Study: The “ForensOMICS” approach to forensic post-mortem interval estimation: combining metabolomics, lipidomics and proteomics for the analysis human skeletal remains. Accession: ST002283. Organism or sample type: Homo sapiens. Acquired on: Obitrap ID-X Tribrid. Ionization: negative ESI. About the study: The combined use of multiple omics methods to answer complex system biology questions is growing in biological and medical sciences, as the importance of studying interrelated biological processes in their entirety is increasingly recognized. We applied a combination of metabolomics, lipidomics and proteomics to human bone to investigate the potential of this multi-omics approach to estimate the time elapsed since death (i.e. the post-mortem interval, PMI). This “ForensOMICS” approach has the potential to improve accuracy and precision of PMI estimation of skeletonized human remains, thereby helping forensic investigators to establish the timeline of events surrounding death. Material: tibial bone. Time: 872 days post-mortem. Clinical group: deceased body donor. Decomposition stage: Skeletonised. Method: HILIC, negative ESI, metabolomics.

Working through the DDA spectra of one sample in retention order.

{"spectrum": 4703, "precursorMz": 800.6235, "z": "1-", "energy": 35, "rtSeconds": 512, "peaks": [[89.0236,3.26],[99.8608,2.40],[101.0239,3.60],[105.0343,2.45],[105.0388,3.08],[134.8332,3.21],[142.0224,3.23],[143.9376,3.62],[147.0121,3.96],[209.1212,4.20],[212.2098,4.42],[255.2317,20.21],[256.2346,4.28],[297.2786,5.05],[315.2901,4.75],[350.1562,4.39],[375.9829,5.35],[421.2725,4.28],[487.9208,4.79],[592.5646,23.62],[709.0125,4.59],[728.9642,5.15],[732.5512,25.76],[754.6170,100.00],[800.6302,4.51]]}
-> Composition C45H86NO10-; not identified further. Estimated probability 0.97.
Fragment ions: 800.6302 C45H86NO10- (precursor); 754.6170 C44H84NO8- loss of CH2O2; 732.5512 C44H76O8-•; 592.5646 C38H74NO3-; 421.2725 C28H37O3-; 297.2786 C19H37O2-; 255.2317 C16H31O2-

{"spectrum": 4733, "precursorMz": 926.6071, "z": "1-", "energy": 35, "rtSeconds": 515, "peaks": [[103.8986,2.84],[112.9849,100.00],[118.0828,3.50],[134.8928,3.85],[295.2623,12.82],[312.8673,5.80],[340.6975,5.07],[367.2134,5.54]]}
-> Composition C48H90NNaO12P-; not identified further. Another ion of the same compound would help confirm this. Estimated probability 0.90.
Fragment ions: 295.2623 C19H35O2-; 112.9849 C2H2NaO4-

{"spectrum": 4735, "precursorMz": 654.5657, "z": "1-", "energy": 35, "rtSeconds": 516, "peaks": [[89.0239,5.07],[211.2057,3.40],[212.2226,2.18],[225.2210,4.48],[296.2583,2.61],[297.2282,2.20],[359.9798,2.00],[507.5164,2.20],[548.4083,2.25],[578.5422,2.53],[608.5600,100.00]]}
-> Composition C39H76NO6-; not identified further. Estimated probability 1.00.
Fragment ions: 608.5600 C38H74NO4- loss of CH2O2; 225.2210 C15H29O-; 89.0239 C3H5O3-
